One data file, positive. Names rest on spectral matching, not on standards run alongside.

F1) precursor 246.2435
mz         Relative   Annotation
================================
88.0764    0.18       C4H10NO+
95.0863    0.05       C7H11+
106.0869   0.11       C4H12NO2+
109.0706   0.07
124.0883   0.14
179.1051   0.04
193.0491   0.05
195.0358   0.04
228.2329   0.28       C14H30NO+
246.2442   1.00       precursor
Ion formula C14H32NO2+; adduct and structure open. RT = 5.1 min.
Structure candidates, most likely first: 2-[decyl(2-hydroxyethyl)amino]ethanol, CCCCCCCCCCN(CCO)CCO as [M+H]+ 45% | Myristic acid, CCCCCCCCCCCCCC(=O)O as [M+NH4]+ 7% | not listed 48%

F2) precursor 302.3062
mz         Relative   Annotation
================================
88.0768    0.10
105.0690   0.02
106.0864   0.03
113.0608   0.03
123.0802   0.04
139.0053   0.03
157.0176   0.02
284.2955   0.15       C18H38NO+
285.3016   0.02
302.3057   1.00       precursor
Ion formula C18H40NO2+; adduct and structure open. Class: Fatty Acyls. RT = 6.4 min

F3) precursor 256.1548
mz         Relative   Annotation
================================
81.0713    0.08       C6H9+
95.0865    0.21       C7H11+
97.0648    0.12       C6H9O+
109.1018   0.17       C8H13+
122.0724   0.10
123.0802   0.23
137.0962   1.00
139.0762   0.28       C8H11O2+
179.1071   0.20
238.1447   0.09       C13H20NO3+
Ion formula C13H22NO4+; adduct and structure open. RT = 10.7 min

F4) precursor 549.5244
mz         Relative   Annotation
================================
97.0645    0.51       C6H9O+
109.1010   1.00       C8H13+
121.1025   0.56       C9H13+
123.0805   0.90
123.1182   0.61       C9H15+
124.0871   0.48
137.0961   0.71
151.1491   0.47       C11H19+
531.5131   0.80       C36H67O2+
547.5129   0.78
Level 4: C36H69O3+. RT = 10.9 min

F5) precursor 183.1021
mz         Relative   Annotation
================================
77.0404    0.08
91.0564    0.08
93.0701    0.08       C7H9+
95.0853    0.11       C7H11+
109.0675   0.07
116.9713   0.15
119.0839   0.06       C9H11+
123.0807   1.00
124.0851   0.12
126.9683   0.07
Ion formula C10H15O3+; adduct and structure open. RT = 11.2 min

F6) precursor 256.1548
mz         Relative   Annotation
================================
95.0856    0.18       C7H11+
97.0658    0.10       C6H9O+
109.1017   0.27       C8H13+
111.0816   0.06       C7H11O+
122.0724   0.09
123.0808   0.16
137.0965   1.00
139.0757   0.21       C8H11O2+
179.1060   0.18
256.1540   0.06       precursor
Ion formula C13H22NO4+; adduct and structure open. RT = 11.4 min

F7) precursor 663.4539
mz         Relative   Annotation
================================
383.1408   0.08       C22H24O4P+
439.2024   0.33       C26H32O4P+
440.2087   0.08
495.2668   1.00       C30H40O4P+
496.2687   0.32
551.3284   0.66       C34H48O4P+
552.3330   0.28
607.3918   0.37       C38H56O4P+
608.3936   0.17
663.4527   0.17       precursor
Formula C42H63O4P, ion [M+H]+. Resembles Tris(2,4-di-tert-butylphenyl)phosphate (CC(C)(C)c1ccc(OP(=O)(Oc2ccc(C(C)(C)C)cc2C(C)(C)C)Oc2ccc(C(C)(C)C)cc2C(C)(C)C)c(C(C)(C)C)c1) but not peak for peak; possibly an isomer. Compound class: Organic acids and derivatives / Organic phosphoric acids and derivatives. RT = 11.5 min

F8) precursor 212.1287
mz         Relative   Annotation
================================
93.0708    0.31       C7H9+
96.0809    0.59       C6H10N+
110.0970   1.00       C7H12N+
111.0810   0.59       C7H11O+
112.0769   0.36       C6H10NO+
137.0968   0.24
152.1065   0.26       C9H14NO+
153.0925   0.17       C9H13O2+
154.0856   0.14       C8H12NO2+
170.1934   0.14
Ion formula C11H18NO3+; adduct and structure open. RT = 13.2 min

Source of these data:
Organism or sample type: Homo sapiens
Instrument: maXis
Extract: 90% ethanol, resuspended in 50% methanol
Material: feces (swab extract)
Method: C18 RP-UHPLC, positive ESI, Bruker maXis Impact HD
Project: feeding study
Tags: human, fecal, swab wash test
